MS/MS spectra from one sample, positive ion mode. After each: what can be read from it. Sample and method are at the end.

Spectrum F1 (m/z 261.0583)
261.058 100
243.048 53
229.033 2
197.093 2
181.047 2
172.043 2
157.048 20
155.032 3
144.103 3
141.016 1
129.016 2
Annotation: C8H14NaO8+; most likely C8H14O8 as [M+Na]+. No structure assigned. Estimated probability 0.98. It comes off at 170 s.
Structure candidates for C8H14O8 [M+Na]+, most likely first: 3-Deoxy-manno-oct-2-ulosonic acid, O=C(O)C1(O)CC(O)C(O)C(C(O)CO)O1: 0.29; O=C(O)C1(O)CC(O)C(C(O)C(O)CO)O1: 0.04; CC(O)C(O)C(O)C(O)C(O)C(=O)C(=O)O (in silico): 0.03; none of these: 0.64
Peak assignments: 129.016 C3H6NaO4+; 155.032 C5H8NaO4+; 157.048 C5H10NaO4+; 243.048 C8H12NaO7+ (H2O lost); 261.058 C8H14NaO8+ (precursor)

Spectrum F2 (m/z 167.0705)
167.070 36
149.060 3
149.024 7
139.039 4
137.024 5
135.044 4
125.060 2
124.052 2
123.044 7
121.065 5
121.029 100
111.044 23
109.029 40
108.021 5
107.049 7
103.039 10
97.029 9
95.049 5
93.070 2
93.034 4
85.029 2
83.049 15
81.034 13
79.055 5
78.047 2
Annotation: Composition C9H11O3+; not identified further. Estimated probability 1.00. It comes off at 157 s.
Peak assignments: 79.055 C6H7+ (C3H4O3 lost); 81.034 C5H5O+ (C4H6O2 lost); 83.049 C5H7O+ (C4H4O2 lost); 93.034 C6H5O+ (C3H6O2 lost); 95.049 C6H7O+ (C3H4O2 lost); 97.029 C5H5O2+ (C4H6O lost); 103.039 C4H7O3+ (C5H4 lost); 107.049 C7H7O+ (C2H4O2 lost); 109.029 C6H5O2+ (C3H6O lost); 111.044 C6H7O2+ (C3H4O lost); 121.029 C7H5O2+ (C2H6O lost); 121.065 C8H9O+ (CH2O2 lost); 123.044 C7H7O2+ (C2H4O lost); 137.024 C7H5O3+ (C2H6 lost); 167.070 C9H11O3+ (precursor)

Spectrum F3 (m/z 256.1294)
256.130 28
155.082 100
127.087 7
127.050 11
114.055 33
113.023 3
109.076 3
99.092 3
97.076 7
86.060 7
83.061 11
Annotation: Composition C11H18N3O4+; not identified further. Class: Carboxylic acids and derivatives. Estimated probability 0.96. It comes off at 135 s.
Peak assignments: 83.061 C4H7N2+; 86.060 C4H8NO+; 97.076 C5H9N2+; 114.055 C5H8NO2+; 127.050 C5H7N2O2+; 127.087 C6H11N2O+; 155.082 C7H11N2O2+; 256.130 C11H18N3O4+ (precursor)

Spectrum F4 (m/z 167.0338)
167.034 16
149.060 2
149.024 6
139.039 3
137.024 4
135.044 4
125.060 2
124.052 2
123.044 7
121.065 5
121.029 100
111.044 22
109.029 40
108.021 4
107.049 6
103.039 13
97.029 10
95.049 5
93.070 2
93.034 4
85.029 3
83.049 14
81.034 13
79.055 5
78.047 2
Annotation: Composition C8H7O4+; not identified further. Estimated probability 0.99. It comes off at 156 s.
Peak assignments: 79.055 C6H7+ (C2O4 lost); 81.034 C5H5O+ (C3H2O3 lost); 83.049 C5H7O+ (C3O3 lost); 93.034 C6H5O+ (C2H2O3 lost); 95.049 C6H7O+ (C2O3 lost); 97.029 C5H5O2+ (C3H2O2 lost); 109.029 C6H5O2+ (C2H2O2 lost); 111.044 C6H7O2+ (C2O2 lost); 121.029 C7H5O2+ (CH2O2 lost); 123.044 C7H7O2+ (CO2 lost); 149.024 C8H5O3+ (H2O lost); 167.034 C8H7O4+ (precursor)

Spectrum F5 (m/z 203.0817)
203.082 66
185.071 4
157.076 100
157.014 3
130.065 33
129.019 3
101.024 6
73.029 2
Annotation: Composition C11H11N2O2+; not identified further. Estimated probability 1.00. It comes off at 154 s.
Structure candidates for C11H10N2O2 [M+H]+, most likely first: Imino-tryptophan, N=C(Cc1c[nH]c2ccccc12)C(=O)O: 0.10; none of these: 0.90
Peak assignments: 130.065 C9H8N+ (C2H3NO2 lost); 157.076 C10H9N2+ (CH2O2 lost); 185.071 C11H9N2O+ (H2O lost); 203.082 C11H11N2O2+ (precursor)

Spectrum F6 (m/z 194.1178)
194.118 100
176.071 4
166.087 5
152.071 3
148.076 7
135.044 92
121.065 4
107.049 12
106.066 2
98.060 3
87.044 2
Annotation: Composition C11H16NO2+; not identified further. Estimated probability 1.00. It comes off at 139 s.
Peak assignments: 107.049 C7H7O+ (C4H9NO lost); 135.044 C8H7O2+ (C3H9N lost); 148.076 C9H10NO+ (C2H6O lost); 166.087 C9H12NO2+ (C2H4 lost); 194.118 C11H16NO2+ (precursor)

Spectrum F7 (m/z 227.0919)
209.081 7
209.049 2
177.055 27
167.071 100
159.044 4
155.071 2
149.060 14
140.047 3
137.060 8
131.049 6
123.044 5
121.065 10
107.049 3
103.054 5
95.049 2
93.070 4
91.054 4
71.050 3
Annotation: Composition C11H15O5+; not identified further. Estimated probability 1.00. It comes off at 158 s.
Peak assignments: 103.054 C8H7+; 121.065 C8H9O+; 123.044 C7H7O2+; 131.049 C9H7O+ (C2H8O4 lost); 137.060 C8H9O2+ (C3H6O3 lost); 149.060 C9H9O2+ (C2H6O3 lost); 159.044 C10H7O2+ (CH8O3 lost); 167.071 C9H11O3+ (C2H4O2 lost); 177.055 C10H9O3+ (CH6O2 lost); 209.081 C11H13O4+ (H2O lost)

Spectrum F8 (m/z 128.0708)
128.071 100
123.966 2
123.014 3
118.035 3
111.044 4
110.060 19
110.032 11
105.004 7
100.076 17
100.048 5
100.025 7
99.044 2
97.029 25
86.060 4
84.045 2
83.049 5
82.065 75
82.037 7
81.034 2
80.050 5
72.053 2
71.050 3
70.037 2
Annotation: Composition C6H10NO2+; not identified further. Estimated probability 0.97. It comes off at 165 s.
Peak assignments: 80.050 C5H6N+ (CH4O2 lost); 82.065 C5H8N+ (CH2O2 lost); 83.049 C5H7O+ (CH3NO lost); 86.060 C4H8NO+ (C2H2O lost); 97.029 C5H5O2+ (CH5N lost); 100.076 C5H10NO+ (CO lost); 110.060 C6H8NO+ (H2O lost); 111.044 C6H7O2+ (NH3 lost); 128.071 C6H10NO2+ (precursor)

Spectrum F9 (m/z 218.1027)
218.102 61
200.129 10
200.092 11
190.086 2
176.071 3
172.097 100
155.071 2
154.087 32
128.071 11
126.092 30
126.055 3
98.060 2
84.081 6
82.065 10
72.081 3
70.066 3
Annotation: C9H16NO5+; most likely C9H15NO5 as [M+H]+. No structure assigned. Estimated probability 0.97. It comes off at 139 s.
Structure candidates for C9H15NO5 [M+H]+, most likely first: 6-amino-3,3-dimethyl-2-oxoheptanedioic acid, CC(C)(CCC(N)C(=O)O)C(=O)C(=O)O: 0.12; NC(CCCCCC(=O)C(=O)O)C(=O)O (in silico): 0.08; 2-amino-8-hydroxy-6,7-dioxononanoic acid, CC(O)C(=O)C(=O)CCCC(N)C(=O)O: 0.05; none of these: 0.75
Peak assignments: 82.065 C5H8N+; 84.081 C5H10N+; 126.092 C7H12NO+ (C2H4O4 lost); 128.071 C6H10NO2+ (C3H6O3 lost); 154.087 C8H12NO2+ (CH2O2 + H2O lost); 172.097 C8H14NO3+ (CH2O2 lost); 200.092 C9H14NO4+ (H2O lost); 218.102 C9H16NO5+ (precursor)

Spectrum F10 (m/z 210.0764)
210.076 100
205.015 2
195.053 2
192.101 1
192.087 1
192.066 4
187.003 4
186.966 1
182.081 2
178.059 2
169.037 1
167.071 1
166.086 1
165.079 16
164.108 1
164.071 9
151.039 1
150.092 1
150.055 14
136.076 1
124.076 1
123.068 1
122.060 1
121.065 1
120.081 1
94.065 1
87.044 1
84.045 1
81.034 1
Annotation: C10H12NO4+; most likely C10H11NO4 as [M+H]+. No structure assigned. Estimated probability 0.79. It comes off at 135 s.
Peak assignments: 84.045 C4H6NO+; 87.044 C4H7O2+; 120.081 C8H10N+ (C2H2O4 lost); 121.065 C8H9O+ (C2H3NO3 lost); 122.060 C7H8NO+ (C3H4O3 lost); 124.076 C7H10NO+ (C3H2O3 lost); 136.076 C8H10NO+ (C2H2O3 lost); 150.055 C8H8NO2+ (C2H4O2 lost); 164.071 C9H10NO2+ (CH2O2 lost); 165.079 C9H11NO2+•; 166.086 C9H12NO2+ (CO2 lost); 167.071 C9H11O3+ (HNCO lost); 182.081 C9H12NO3+ (CO lost); 192.066 C10H10NO3+ (H2O lost); 195.053 C9H9NO4+•; 210.076 C10H12NO4+ (precursor)

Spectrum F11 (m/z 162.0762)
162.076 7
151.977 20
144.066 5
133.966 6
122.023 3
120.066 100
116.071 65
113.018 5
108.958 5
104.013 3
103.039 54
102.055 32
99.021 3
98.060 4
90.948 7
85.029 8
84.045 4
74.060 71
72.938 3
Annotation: C6H12NO4+; most likely C6H11NO4 as [M+H]+. No structure assigned. Estimated probability 0.98. It comes off at 147 s.
Peak assignments: 74.060 C3H8NO+ (C3H4O3 lost); 84.045 C4H6NO+ (C2H6O3 lost); 85.029 C4H5O2+ (C2H7NO2 lost); 102.055 C4H8NO2+ (C2H4O2 lost); 103.039 C4H7O3+ (C2H5NO lost); 116.071 C5H10NO2+ (CH2O2 lost); 120.066 C4H10NO3+ (C2H2O lost); 144.066 C6H10NO3+ (H2O lost); 162.076 C6H12NO4+ (precursor)

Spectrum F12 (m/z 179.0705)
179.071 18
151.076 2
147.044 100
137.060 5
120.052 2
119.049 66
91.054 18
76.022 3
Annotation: Composition C10H11O3+; not identified further. Estimated probability 1.00. It comes off at 190 s.
Structure candidates for C10H10O3 [M+H]+, most likely first: Methyl 4-hydroxycinnamate, COC(=O)C=Cc1ccc(O)cc1: 0.30; Coniferyl aldehyde, COc1cc(C=CC=O)ccc1O: 0.12; none of these: 0.58
Peak assignments: 91.054 C7H7+ (C3H4O3 lost); 119.049 C8H7O+ (C2H4O2 lost); 137.060 C8H9O2+ (C2H2O lost); 147.044 C9H7O2+ (CH4O lost); 179.071 C10H11O3+ (precursor)

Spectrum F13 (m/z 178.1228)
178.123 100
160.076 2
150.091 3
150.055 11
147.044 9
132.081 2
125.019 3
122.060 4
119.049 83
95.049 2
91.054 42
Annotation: Composition C11H16NO+; not identified further. Estimated probability 1.00. It comes off at 159 s.
Peak assignments: 91.054 C7H7+ (C4H9NO lost); 119.049 C8H7O+ (C3H9N lost); 122.060 C7H8NO+ (C4H8 lost); 178.123 C11H16NO+ (precursor)

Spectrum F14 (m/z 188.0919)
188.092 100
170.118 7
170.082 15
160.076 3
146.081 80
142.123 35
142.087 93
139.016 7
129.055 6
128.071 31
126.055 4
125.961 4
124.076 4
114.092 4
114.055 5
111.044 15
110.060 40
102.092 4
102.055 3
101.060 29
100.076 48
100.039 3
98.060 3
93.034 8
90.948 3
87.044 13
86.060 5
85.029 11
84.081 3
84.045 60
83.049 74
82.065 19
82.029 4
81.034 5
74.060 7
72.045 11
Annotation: Composition C8H14NO4+; not identified further. Estimated probability 0.99. It comes off at 156 s.
Peak assignments: 72.045 C3H6NO+; 74.060 C3H8NO+; 81.034 C5H5O+; 82.065 C5H8N+; 83.049 C5H7O+; 84.045 C4H6NO+; 85.029 C4H5O2+; 86.060 C4H8NO+; 87.044 C4H7O2+; 93.034 C6H5O+ (C2H9NO3 lost); 100.076 C5H10NO+ (C3H4O3 lost); 101.060 C5H9O2+ (C3H5NO2 lost); 102.092 C5H12NO+ (C3H2O3 lost); 110.060 C6H8NO+ (C2H6O3 lost); 111.044 C6H7O2+ (C2H7NO2 lost); 114.055 C5H8NO2+ (C3H6O2 lost); 114.092 C6H12NO+ (C2H2O3 lost); 126.055 C6H8NO2+ (C2H6O2 lost); 128.071 C6H10NO2+ (C2H4O2 lost); 129.055 C6H9O3+ (C2H5NO lost); 142.087 C7H12NO2+ (CH2O2 lost); 146.081 C6H12NO3+ (C2H2O lost); 170.082 C8H12NO3+ (H2O lost); 188.092 C8H14NO4+ (precursor)

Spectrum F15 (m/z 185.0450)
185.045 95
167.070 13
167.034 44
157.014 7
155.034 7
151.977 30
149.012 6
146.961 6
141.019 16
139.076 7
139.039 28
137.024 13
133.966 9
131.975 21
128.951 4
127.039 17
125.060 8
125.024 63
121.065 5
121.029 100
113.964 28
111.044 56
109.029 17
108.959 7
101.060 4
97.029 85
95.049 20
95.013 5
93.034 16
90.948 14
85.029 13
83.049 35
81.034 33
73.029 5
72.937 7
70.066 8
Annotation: Composition C8H9O5+; not identified further. Estimated probability 0.99. It comes off at 156 s.
Peak assignments: 73.029 C3H5O2+; 81.034 C5H5O+; 83.049 C5H7O+; 85.029 C4H5O2+; 93.034 C6H5O+ (C2H4O4 lost); 95.013 C5H3O2+ (C3H6O3 lost); 95.049 C6H7O+ (C2H2O4 lost); 97.029 C5H5O2+ (C3H4O3 lost); 101.060 C5H9O2+ (C3O3 lost); 109.029 C6H5O2+ (C2H4O3 lost); 111.044 C6H7O2+ (C2H2O3 lost); 121.029 C7H5O2+ (CH2O2 + H2O lost); 125.024 C6H5O3+ (C2H4O2 lost); 127.039 C6H7O3+ (C2H2O2 lost); 137.024 C7H5O3+ (CH4O2 lost); 139.039 C7H7O3+ (CH2O2 lost); 141.019 C6H5O4+ (C2H4O lost); 155.034 C7H7O4+ (CH2O lost); 157.014 C6H5O5+ (C2H4 lost); 167.034 C8H7O4+ (H2O lost); 185.045 C8H9O5+ (precursor)

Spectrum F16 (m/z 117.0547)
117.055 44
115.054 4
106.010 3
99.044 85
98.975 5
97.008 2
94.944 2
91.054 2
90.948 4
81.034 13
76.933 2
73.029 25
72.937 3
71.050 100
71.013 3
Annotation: C5H9O3+; most likely C5H8O3 as [M+H]+. No structure assigned. Estimated probability 0.85. It comes off at 140 s.
Peak assignments: 71.050 C4H7O+ (CH2O2 lost); 73.029 C3H5O2+ (C2H4O lost); 81.034 C5H5O+ (2 H2O lost); 99.044 C5H7O2+ (H2O lost); 117.055 C5H9O3+ (precursor)

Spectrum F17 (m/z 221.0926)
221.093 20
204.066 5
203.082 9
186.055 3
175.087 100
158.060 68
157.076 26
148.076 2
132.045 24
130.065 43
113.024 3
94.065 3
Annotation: C11H13N2O3+; most likely C11H12N2O3 as [M+H]+. No structure assigned. Estimated probability 0.97. It comes off at 153 s.
Structure candidates for C11H12N2O3 [M+H]+, most likely first: Oxindolylalanine, NC(CC1C(=O)Nc2ccccc21)C(=O)O: 0.38; O=C(O)C1CC2c3ccccc3NOC2N1: 0.04; 2-(3-amino-2-oxo-3,4-dihydro-1H-quinolin-4-yl)acetic acid, NC1C(=O)Nc2ccccc2C1CC(=O)O: 0.04; O=C(O)C1CC2(O)c3ccccc3NC2N1: 0.03; none of these: 0.51
Peak assignments: 130.065 C9H8N+ (C2H5NO3 lost); 132.045 C8H6NO+ (C3H7NO2 lost); 157.076 C10H9N2+ (CH2O2 + H2O lost); 158.060 C10H8NO+ (CH5NO2 lost); 175.087 C10H11N2O+ (CH2O2 lost); 203.082 C11H11N2O2+ (H2O lost); 204.066 C11H10NO3+ (NH3 lost); 221.093 C11H13N2O3+ (precursor)

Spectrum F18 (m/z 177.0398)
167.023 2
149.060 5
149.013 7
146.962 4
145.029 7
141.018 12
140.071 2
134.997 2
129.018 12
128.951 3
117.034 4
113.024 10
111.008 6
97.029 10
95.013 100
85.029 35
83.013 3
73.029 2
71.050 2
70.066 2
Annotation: Level 3: C6H8O6 | [M+H]+ | Ascorbic acid or isomer | C1(=O)OC(C(O)CO)C(O)=C1O The spectrum does not separate it from OCC(O)c1oc(O)c(O)c1O. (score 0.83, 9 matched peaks). It comes off at 181 s.
Peak assignments: 73.029 C3H5O2+; 83.013 C4H3O2+ (C2H6O4 lost); 85.029 C4H5O2+ (C2H4O4 lost); 95.013 C5H3O2+ (CH6O4 lost); 97.029 C5H5O2+ (CH4O4 lost); 111.008 C5H3O3+ (CH6O3 lost); 113.024 C5H5O3+ (CH2O2 + H2O lost); 129.018 C5H5O4+ (CH4O2 lost); 141.018 C6H5O4+ (2 H2O lost)

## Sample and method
Organism listed for the study: Solanum lycopersicum
Mass spectrometer: Q Exactive
Preparation in this study: Extraction with methanol-water (1:1), amitriptyline internal standard, Scherzo column, Q Exactive, positive electrospray ionization.
Method: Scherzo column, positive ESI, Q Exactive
Extract: methanol-water (1:1)
Study: Tomato Endophyte Positive Mode
Tags: Tomato, Endophyte
